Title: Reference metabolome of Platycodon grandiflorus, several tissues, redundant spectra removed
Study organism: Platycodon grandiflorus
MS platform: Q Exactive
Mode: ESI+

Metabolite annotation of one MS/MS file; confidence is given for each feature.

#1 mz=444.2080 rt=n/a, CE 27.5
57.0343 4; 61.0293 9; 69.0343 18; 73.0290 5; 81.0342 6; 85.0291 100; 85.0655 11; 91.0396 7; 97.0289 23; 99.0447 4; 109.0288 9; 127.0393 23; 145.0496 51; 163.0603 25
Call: Likely formula C17H30O12 ([M+NH4]+, ion C17H34NO12+).
Peak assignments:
  163.0603 C6H11O5+
  145.0496 C6H9O4+
  127.0393 C6H7O3+
  109.0288 C6H5O2+
  97.0289 C5H5O2+
  91.0396 C3H7O3+
  85.0655 C5H9O+
  85.0291 C4H5O2+
  81.0342 C5H5O+
  73.0290 C3H5O2+
  69.0343 C4H5O+
  61.0293 C2H5O2+

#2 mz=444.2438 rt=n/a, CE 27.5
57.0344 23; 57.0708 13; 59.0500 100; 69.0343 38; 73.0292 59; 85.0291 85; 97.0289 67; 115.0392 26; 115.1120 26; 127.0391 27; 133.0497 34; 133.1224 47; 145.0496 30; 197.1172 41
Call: Likely formula C18H34O11 ([M+NH4]+, ion C18H38NO11+).
Peak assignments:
  197.1172 C11H17O3+
  145.0496 C6H9O4+
  133.1224 C7H17O2+
  133.0497 C5H9O4+
  127.0391 C6H7O3+
  115.1120 C7H15O+
  115.0392 C5H7O3+
  97.0289 C5H5O2+
  85.0291 C4H5O2+
  73.0292 C3H5O2+
  69.0343 C4H5O+
  59.0500 C3H7O+
  57.0708 C4H9+
  57.0344 C3H5O+

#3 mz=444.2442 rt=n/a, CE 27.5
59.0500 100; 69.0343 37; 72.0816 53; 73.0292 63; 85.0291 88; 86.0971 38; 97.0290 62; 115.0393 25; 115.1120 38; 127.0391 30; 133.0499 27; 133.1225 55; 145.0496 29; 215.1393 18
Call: Ion formula C18H38NO11+; adduct and structure open.
Peak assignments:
  145.0496 C6H9O4+
  133.1225 C7H17O2+
  133.0499 C5H9O4+
  127.0391 C6H7O3+
  115.1120 C7H15O+
  115.0393 C5H7O3+
  97.0290 C5H5O2+
  85.0291 C4H5O2+
  73.0292 C3H5O2+
  69.0343 C4H5O+
  59.0500 C3H7O+

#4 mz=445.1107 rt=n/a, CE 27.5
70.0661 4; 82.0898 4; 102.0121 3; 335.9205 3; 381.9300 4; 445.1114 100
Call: No confident match or formula.

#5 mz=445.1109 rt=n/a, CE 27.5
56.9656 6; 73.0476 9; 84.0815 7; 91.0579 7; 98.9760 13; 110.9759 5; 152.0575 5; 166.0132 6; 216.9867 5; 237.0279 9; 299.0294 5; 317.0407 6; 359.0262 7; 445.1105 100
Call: No annotation.

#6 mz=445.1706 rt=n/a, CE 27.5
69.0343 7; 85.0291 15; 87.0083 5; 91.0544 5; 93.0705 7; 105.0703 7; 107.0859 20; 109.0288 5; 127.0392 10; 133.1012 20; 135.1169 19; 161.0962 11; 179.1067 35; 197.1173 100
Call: Likely formula C20H28O11 ([M+H]+, ion C20H29O11+).
Peak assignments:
  197.1173 C11H17O3+
  179.1067 C11H15O2+
  161.0962 C11H13O+
  135.1169 C10H15+
  133.1012 C10H13+
  127.0392 C6H7O3+
  109.0288 C6H5O2+
  107.0859 C8H11+
  105.0703 C8H9+
  93.0705 C7H9+
  91.0544 C7H7+
  87.0083 C3H3O3+
  85.0291 C4H5O2+
  69.0343 C4H5O+
Ranked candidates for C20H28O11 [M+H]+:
  CC1(C)CC(OC2OC(COC(=O)CC(=O)O)C(O)C(O)C2O)CC2(C)OC(=O)C=C12 (in silico) 0.11
  something else 0.89

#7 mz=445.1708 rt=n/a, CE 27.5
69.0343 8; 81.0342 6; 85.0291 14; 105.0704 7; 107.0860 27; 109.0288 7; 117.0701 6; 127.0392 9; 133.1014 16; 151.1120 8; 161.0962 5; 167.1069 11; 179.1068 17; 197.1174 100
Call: Likely formula C20H28O11 ([M+H]+, ion C20H29O11+).
Peak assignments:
  197.1174 C11H17O3+
  179.1068 C11H15O2+
  167.1069 C10H15O2+
  161.0962 C11H13O+
  151.1120 C10H15O+
  133.1014 C10H13+
  127.0392 C6H7O3+
  117.0701 C9H9+
  109.0288 C6H5O2+
  107.0860 C8H11+
  105.0704 C8H9+
  85.0291 C4H5O2+
  81.0342 C5H5O+
  69.0343 C4H5O+
Ranked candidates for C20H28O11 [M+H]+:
  CC1(C)CC(OC2OC(COC(=O)CC(=O)O)C(O)C(O)C2O)CC2(C)OC(=O)C=C12 (in silico) 0.11
  something else 0.89

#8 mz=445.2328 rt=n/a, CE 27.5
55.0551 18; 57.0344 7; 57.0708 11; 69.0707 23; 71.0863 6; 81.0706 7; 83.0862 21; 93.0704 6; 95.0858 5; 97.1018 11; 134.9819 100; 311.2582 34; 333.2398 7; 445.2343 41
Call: Likely formula C20H39O7P ([M+Na]+, ion C20H39NaO7P+). Class: Glycerophospholipids.
Peak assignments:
  445.2343 precursor
  333.2398 C19H34NaO3+ loss of CH5O4P
  311.2582 C19H35O3+ loss of CH4NaO4P
  134.9819 CH5NaO4P+
  97.1018 C7H13+
  95.0858 C7H11+
  93.0704 C7H9+
  83.0862 C6H11+
  81.0706 C6H9+
  71.0863 C5H11+
  69.0707 C5H9+
  57.0708 C4H9+
  57.0344 C3H5O+
  55.0551 C4H7+
Ranked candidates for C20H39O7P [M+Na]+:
  CCCCCCC=CCCCCCCCC(=O)OCC(O)COP(=O)(O)OC (in silico) 0.17
  something else 0.83

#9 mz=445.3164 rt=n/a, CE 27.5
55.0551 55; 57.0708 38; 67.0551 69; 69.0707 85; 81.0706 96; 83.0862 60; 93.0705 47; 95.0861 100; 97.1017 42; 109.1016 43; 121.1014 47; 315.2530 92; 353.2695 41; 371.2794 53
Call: Tentative composition C24H45O7+.
Peak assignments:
  371.2794 C21H39O5+ loss of C3H6O2
  353.2695 C21H37O4+ loss of C3H8O3
  315.2530 C18H35O4+ loss of C6H10O3
  121.1014 C9H13+
  109.1016 C8H13+
  97.1017 C7H13+
  95.0861 C7H11+
  93.0705 C7H9+
  83.0862 C6H11+
  81.0706 C6H9+
  69.0707 C5H9+
  67.0551 C5H7+
  57.0708 C4H9+
  55.0551 C4H7+

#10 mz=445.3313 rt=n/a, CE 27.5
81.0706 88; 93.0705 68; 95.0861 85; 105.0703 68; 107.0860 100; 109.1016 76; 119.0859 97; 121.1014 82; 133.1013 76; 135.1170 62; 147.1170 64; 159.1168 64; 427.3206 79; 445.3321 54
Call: Ion formula C28H45O4+; adduct and structure open. Class: Steroids and steroid derivatives.
Peak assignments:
  445.3321 precursor
  427.3206 C28H43O3+ loss of H2O
  159.1168 C12H15+
  147.1170 C11H15+
  135.1170 C10H15+
  133.1013 C10H13+
  121.1014 C9H13+
  119.0859 C9H11+
  109.1016 C8H13+
  107.0860 C8H11+
  105.0703 C8H9+
  95.0861 C7H11+
  93.0705 C7H9+
  81.0706 C6H9+

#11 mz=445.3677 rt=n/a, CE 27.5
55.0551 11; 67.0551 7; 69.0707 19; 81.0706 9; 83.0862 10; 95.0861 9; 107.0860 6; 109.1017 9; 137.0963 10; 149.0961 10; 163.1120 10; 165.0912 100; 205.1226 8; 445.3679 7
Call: Ion formula C29H49O3+; adduct and structure open. Class: Prenol lipids.
Peak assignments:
  445.3679 precursor
  205.1226 C13H17O2+
  165.0912 C10H13O2+
  163.1120 C11H15O+
  149.0961 C10H13O+
  137.0963 C9H13O+
  109.1017 C8H13+
  107.0860 C8H11+
  95.0861 C7H11+
  83.0862 C6H11+
  81.0706 C6H9+
  69.0707 C5H9+
  67.0551 C5H7+
  55.0551 C4H7+

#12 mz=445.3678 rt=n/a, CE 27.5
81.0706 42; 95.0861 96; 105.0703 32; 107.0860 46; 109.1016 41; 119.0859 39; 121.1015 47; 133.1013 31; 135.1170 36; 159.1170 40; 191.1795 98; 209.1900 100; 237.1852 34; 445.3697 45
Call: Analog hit: Protopanaxadiol | CC(C)=CCCC(C)(O)C1CCC2(C)C1C(O)CC1C3(C)CCC(O)C(C)(C)C3CCC12C | [M+H-H2O]+ | delta +1.9793 | +O -CH2. That gives C29H49O3+. Treat the relationship as a lead only.
Peak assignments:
  445.3697 precursor
  191.1795 C14H23+
  159.1170 C12H15+
  135.1170 C10H15+
  133.1013 C10H13+
  121.1015 C9H13+
  119.0859 C9H11+
  109.1016 C8H13+
  107.0860 C8H11+
  105.0703 C8H9+
  95.0861 C7H11+
  81.0706 C6H9+

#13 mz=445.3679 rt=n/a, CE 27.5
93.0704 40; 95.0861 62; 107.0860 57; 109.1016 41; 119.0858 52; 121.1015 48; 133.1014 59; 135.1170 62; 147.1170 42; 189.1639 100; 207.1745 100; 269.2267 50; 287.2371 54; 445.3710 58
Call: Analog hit: Protopanaxatriol | CC(C)=CCCC(C)(O)C1CCC2(C)C1C(O)CC1C3(C)CCC(O)C(C)(C)C3C(O)CC12C | [M+H-H2O]+ | delta -14.0157 | -CH2. That gives C29H49O3+. The scaffold is a hypothesis.
Peak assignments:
  445.3710 precursor
  207.1745 C14H23O+
  189.1639 C14H21+
  147.1170 C11H15+
  135.1170 C10H15+
  133.1014 C10H13+
  121.1015 C9H13+
  119.0858 C9H11+
  109.1016 C8H13+
  107.0860 C8H11+
  95.0861 C7H11+
  93.0704 C7H9+

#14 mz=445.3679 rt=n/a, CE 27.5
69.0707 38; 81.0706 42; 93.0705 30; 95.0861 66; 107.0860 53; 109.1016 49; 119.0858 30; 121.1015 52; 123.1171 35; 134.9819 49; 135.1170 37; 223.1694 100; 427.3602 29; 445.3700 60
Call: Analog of Allobetulin (CC1(C)CCC23CCC4(C)C(CCC5C6(C)CCC(O)C(C)(C)C6CCC54C)C2C1OC3); mass difference +1.9793, +O -CH2. Likely C29H48O3, observed as [M+H]+. The scaffold is a hypothesis.
Peak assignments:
  445.3700 precursor
  223.1694 C14H23O2+
  135.1170 C10H15+
  123.1171 C9H15+
  121.1015 C9H13+
  119.0858 C9H11+
  109.1016 C8H13+
  107.0860 C8H11+
  95.0861 C7H11+
  93.0705 C7H9+
  81.0706 C6H9+
  69.0707 C5H9+

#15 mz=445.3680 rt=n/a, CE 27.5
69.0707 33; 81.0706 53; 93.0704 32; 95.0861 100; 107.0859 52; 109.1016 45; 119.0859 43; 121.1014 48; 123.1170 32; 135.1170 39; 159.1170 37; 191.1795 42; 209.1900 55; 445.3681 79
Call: Level 3: related to the [M+H-H2O]+ ion of Protopanaxadiol, CC(C)=CCCC(C)(O)C1CCC2(C)C1C(O)CC1C3(C)CCC(O)C(C)(C)C3CCC12C, with +O -CH2 (+1.9793 Da). That gives C29H49O3+. The scaffold is a hypothesis.
Peak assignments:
  445.3681 precursor
  191.1795 C14H23+
  159.1170 C12H15+
  135.1170 C10H15+
  123.1170 C9H15+
  121.1014 C9H13+
  119.0859 C9H11+
  109.1016 C8H13+
  107.0859 C8H11+
  95.0861 C7H11+
  93.0704 C7H9+
  81.0706 C6H9+
  69.0707 C5H9+

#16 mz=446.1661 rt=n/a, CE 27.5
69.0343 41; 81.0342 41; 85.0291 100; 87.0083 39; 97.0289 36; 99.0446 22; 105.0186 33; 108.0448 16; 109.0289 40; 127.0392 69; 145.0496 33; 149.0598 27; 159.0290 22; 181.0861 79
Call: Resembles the [M+NH4]+ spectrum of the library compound (Cc1cc(OC2OC(COC(=O)CC(=O)O)C(O)C(O)C2O)c(C(C)C)cc1O, m/z 432.1864); the precursor differs by +O -H2. Likely C19H24O11, observed as [M+NH4]+. Reads as CH2 oxidized to a carbonyl. The scaffold is a hypothesis.
Peak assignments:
  159.0290 C6H7O5+
  149.0598 C9H9O2+
  145.0496 C6H9O4+
  127.0392 C6H7O3+
  109.0289 C6H5O2+
  108.0448 C6H6NO+
  105.0186 C3H5O4+
  99.0446 C5H7O2+
  97.0289 C5H5O2+
  87.0083 C3H3O3+
  85.0291 C4H5O2+
  81.0342 C5H5O+
  69.0343 C4H5O+

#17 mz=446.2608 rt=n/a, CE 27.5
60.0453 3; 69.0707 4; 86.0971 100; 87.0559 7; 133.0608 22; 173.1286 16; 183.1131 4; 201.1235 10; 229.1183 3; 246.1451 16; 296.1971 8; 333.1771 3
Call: Likely formula C19H35N5O7 ([M+H]+, ion C19H36N5O7+).
Peak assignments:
  296.1971 C15H26N3O3+ loss of C4H10N2O4
  246.1451 C10H20N3O4+
  201.1235 C9H17N2O3+
  183.1131 C9H15N2O2+
  173.1286 C8H17N2O2+
  133.0608 C4H9N2O3+
  87.0559 C3H7N2O+
  86.0971 C5H12N+
  69.0707 C5H9+

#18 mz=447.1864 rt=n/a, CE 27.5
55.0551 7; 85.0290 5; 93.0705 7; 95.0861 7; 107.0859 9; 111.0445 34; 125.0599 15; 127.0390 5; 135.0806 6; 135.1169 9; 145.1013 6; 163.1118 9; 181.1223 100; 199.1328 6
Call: Likely formula C20H30O11 ([M+H]+, ion C20H31O11+).
Peak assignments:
  199.1328 C11H19O3+
  181.1223 C11H17O2+
  163.1118 C11H15O+
  145.1013 C11H13+
  135.1169 C10H15+
  135.0806 C9H11O+
  127.0390 C6H7O3+
  125.0599 C7H9O2+
  111.0445 C6H7O2+
  107.0859 C8H11+
  95.0861 C7H11+
  93.0705 C7H9+
  85.0290 C4H5O2+
  55.0551 C4H7+

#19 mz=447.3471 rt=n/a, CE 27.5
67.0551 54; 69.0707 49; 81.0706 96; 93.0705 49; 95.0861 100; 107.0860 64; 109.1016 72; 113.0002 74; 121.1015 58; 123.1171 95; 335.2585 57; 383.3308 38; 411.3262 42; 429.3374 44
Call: Ion formula C28H47O4+; adduct and structure open.
Peak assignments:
  429.3374 C28H45O3+ loss of H2O
  411.3262 C28H43O2+ loss of 2 H2O
  383.3308 C27H43O+ loss of CH2O2 + H2O
  335.2585 C21H35O3+ loss of C7H12O
  123.1171 C9H15+
  121.1015 C9H13+
  109.1016 C8H13+
  107.0860 C8H11+
  95.0861 C7H11+
  93.0705 C7H9+
  81.0706 C6H9+
  69.0707 C5H9+
  67.0551 C5H7+

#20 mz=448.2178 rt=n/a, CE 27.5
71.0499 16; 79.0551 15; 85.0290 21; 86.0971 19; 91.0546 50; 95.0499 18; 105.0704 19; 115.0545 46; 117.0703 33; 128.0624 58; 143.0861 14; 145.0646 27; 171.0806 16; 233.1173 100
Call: Likely formula C20H30O10 ([M+NH4]+, ion C20H34NO10+).
Peak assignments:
  233.1173 C14H17O3+
  171.0806 C12H11O+
  145.0646 C10H9O+
  143.0861 C11H11+
  128.0624 C10H8+•
  117.0703 C9H9+
  115.0545 C9H7+
  105.0704 C8H9+
  95.0499 C6H7O+
  91.0546 C7H7+
  85.0290 C4H5O2+
  79.0551 C6H7+
  71.0499 C4H7O+

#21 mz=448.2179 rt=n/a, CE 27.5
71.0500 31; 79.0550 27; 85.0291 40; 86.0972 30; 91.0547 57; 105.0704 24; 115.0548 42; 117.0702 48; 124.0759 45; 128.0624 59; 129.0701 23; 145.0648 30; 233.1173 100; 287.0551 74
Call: Ion formula C20H34NO10+; adduct and structure open.
Peak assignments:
  233.1173 C14H17O3+
  145.0648 C10H9O+
  129.0701 C10H9+
  128.0624 C10H8+•
  117.0702 C9H9+
  115.0548 C9H7+
  105.0704 C8H9+
  91.0547 C7H7+
  85.0291 C4H5O2+
  79.0550 C6H7+
  71.0500 C4H7O+

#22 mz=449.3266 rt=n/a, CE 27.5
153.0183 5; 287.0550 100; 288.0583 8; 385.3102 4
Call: Unknown.

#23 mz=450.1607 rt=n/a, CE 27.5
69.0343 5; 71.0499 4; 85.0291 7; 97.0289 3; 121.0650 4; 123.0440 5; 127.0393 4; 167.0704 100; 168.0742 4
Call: Likely formula C18H24O12 ([M+NH4]+, ion C18H28NO12+).
Peak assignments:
  167.0704 C9H11O3+
  123.0440 C7H7O2+
  85.0291 C4H5O2+
  69.0343 C4H5O+

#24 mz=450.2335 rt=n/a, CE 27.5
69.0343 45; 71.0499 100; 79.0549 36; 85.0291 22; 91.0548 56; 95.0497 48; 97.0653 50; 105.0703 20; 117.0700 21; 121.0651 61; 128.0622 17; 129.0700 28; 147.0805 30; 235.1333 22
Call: Likely formula C20H32O10 ([M+NH4]+, ion C20H36NO10+).
Peak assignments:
  235.1333 C14H19O3+
  147.0805 C10H11O+
  129.0700 C10H9+
  128.0622 C10H8+•
  121.0651 C8H9O+
  117.0700 C9H9+
  105.0703 C8H9+
  97.0653 C6H9O+
  95.0497 C6H7O+
  91.0548 C7H7+
  85.0291 C4H5O2+
  79.0549 C6H7+
  71.0499 C4H7O+
  69.0343 C4H5O+

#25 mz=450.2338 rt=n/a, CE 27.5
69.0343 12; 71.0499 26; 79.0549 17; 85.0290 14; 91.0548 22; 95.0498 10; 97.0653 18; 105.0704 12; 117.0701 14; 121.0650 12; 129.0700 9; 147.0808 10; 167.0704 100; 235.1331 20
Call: Likely formula C20H32O10 ([M+NH4]+, ion C20H36NO10+).
Peak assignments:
  235.1331 C14H19O3+
  167.0704 C9H11O3+
  147.0808 C10H11O+
  129.0700 C10H9+
  121.0650 C8H9O+
  117.0701 C9H9+
  105.0704 C8H9+
  97.0653 C6H9O+
  95.0498 C6H7O+
  91.0548 C7H7+
  85.0290 C4H5O2+
  79.0549 C6H7+
  71.0499 C4H7O+
  69.0343 C4H5O+

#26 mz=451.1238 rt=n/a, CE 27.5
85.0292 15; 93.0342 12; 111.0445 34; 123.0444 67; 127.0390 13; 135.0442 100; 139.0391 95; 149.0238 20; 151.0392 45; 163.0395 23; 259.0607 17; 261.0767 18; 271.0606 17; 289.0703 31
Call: Formula C21H22O11 ([M+H]+), rings plus double bonds: 11. No structure assigned.
Peak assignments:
  271.0606 C15H11O5+ loss of C6H12O6
  261.0767 C14H13O5+ loss of C7H10O6
  259.0607 C14H11O5+ loss of C7H12O6
  163.0395 C9H7O3+
  151.0392 C8H7O3+
  149.0238 C8H5O3+
  139.0391 C7H7O3+
  135.0442 C8H7O2+
  127.0390 C6H7O3+
  123.0444 C7H7O2+
  111.0445 C6H7O2+
  93.0342 C6H5O+
  85.0292 C4H5O2+

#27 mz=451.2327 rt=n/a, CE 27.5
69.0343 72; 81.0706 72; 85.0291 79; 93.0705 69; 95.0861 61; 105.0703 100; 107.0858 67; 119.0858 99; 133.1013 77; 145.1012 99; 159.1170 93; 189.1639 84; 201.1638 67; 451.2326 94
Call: Ion formula C24H35O8+; adduct and structure open.
Peak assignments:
  451.2326 precursor
  201.1638 C15H21+
  189.1639 C14H21+
  159.1170 C12H15+
  145.1012 C11H13+
  133.1013 C10H13+
  119.0858 C9H11+
  107.0858 C8H11+
  105.0703 C8H9+
  95.0861 C7H11+
  93.0705 C7H9+
  85.0291 C4H5O2+
  81.0706 C6H9+
  69.0343 C4H5O+

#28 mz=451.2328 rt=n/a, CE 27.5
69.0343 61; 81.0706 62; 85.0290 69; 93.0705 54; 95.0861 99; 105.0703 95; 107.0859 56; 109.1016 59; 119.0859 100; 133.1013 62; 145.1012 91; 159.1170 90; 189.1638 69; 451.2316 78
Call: Ion formula C24H35O8+; adduct and structure open.
Peak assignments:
  451.2316 precursor
  189.1638 C14H21+
  159.1170 C12H15+
  145.1012 C11H13+
  133.1013 C10H13+
  119.0859 C9H11+
  109.1016 C8H13+
  107.0859 C8H11+
  105.0703 C8H9+
  95.0861 C7H11+
  93.0705 C7H9+
  85.0290 C4H5O2+
  81.0706 C6H9+
  69.0343 C4H5O+

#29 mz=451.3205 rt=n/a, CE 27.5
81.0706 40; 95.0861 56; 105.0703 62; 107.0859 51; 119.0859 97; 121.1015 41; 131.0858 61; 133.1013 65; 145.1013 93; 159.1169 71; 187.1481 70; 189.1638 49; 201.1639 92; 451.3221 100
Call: Ion formula C30H43O3+; adduct and structure open.
Peak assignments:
  451.3221 precursor
  201.1639 C15H21+
  189.1638 C14H21+
  187.1481 C14H19+
  159.1169 C12H15+
  145.1013 C11H13+
  133.1013 C10H13+
  131.0858 C10H11+
  121.1015 C9H13+
  119.0859 C9H11+
  107.0859 C8H11+
  105.0703 C8H9+
  95.0861 C7H11+
  81.0706 C6H9+

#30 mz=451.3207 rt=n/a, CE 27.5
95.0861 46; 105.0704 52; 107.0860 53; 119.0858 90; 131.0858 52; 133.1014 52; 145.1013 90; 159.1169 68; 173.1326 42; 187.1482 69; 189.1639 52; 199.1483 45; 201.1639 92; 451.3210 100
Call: Level 3: related to the [M+H-H2O]+ ion of enoxolone, CC1(C(=O)O)CCC2(C)CCC3(C)C(=CC(=O)C4C5(C)CCC(O)C(C)(C)C5CCC43C)C2C1, with -H2 (-2.0157 Da). That gives C30H43O3+. The formula is firmer than the structure.
Peak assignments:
  451.3210 precursor
  201.1639 C15H21+
  199.1483 C15H19+
  189.1639 C14H21+
  187.1482 C14H19+
  173.1326 C13H17+
  159.1169 C12H15+
  145.1013 C11H13+
  133.1014 C10H13+
  131.0858 C10H11+
  119.0858 C9H11+
  107.0860 C8H11+
  105.0704 C8H9+
  95.0861 C7H11+

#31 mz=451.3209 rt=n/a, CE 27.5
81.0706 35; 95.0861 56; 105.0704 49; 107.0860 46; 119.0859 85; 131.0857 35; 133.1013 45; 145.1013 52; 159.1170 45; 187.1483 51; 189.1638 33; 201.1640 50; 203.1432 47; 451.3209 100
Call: Ion formula C30H43O3+; adduct and structure open.
Peak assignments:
  451.3209 precursor
  203.1432 C14H19O+
  201.1640 C15H21+
  189.1638 C14H21+
  187.1483 C14H19+
  159.1170 C12H15+
  145.1013 C11H13+
  133.1013 C10H13+
  131.0857 C10H11+
  119.0859 C9H11+
  107.0860 C8H11+
  105.0704 C8H9+
  95.0861 C7H11+
  81.0706 C6H9+

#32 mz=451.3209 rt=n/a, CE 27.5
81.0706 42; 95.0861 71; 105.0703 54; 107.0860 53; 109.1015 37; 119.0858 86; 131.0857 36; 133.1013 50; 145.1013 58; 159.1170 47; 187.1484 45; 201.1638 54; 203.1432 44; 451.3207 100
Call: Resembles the [M+H-H2O]+ spectrum of enoxolone (CC1(C(=O)O)CCC2(C)CCC3(C)C(=CC(=O)C4C5(C)CCC(O)C(C)(C)C5CCC43C)C2C1, m/z 453.3363); the precursor differs by -H2. Ion formula C30H43O3+. Treat the relationship as a lead only.
Peak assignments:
  451.3207 precursor
  201.1638 C15H21+
  187.1484 C14H19+
  159.1170 C12H15+
  145.1013 C11H13+
  133.1013 C10H13+
  131.0857 C10H11+
  119.0858 C9H11+
  109.1015 C8H13+
  107.0860 C8H11+
  105.0703 C8H9+
  95.0861 C7H11+
  81.0706 C6H9+

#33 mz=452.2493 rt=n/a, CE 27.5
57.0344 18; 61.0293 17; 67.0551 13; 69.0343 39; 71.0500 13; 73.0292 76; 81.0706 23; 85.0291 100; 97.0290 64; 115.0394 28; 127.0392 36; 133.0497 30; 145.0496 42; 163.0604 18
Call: Likely formula C20H34O10 ([M+NH4]+, ion C20H38NO10+).
Peak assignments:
  163.0604 C6H11O5+
  145.0496 C6H9O4+
  133.0497 C5H9O4+
  127.0392 C6H7O3+
  115.0394 C5H7O3+
  97.0290 C5H5O2+
  85.0291 C4H5O2+
  81.0706 C6H9+
  73.0292 C3H5O2+
  71.0500 C4H7O+
  69.0343 C4H5O+
  67.0551 C5H7+
  61.0293 C2H5O2+
  57.0344 C3H5O+
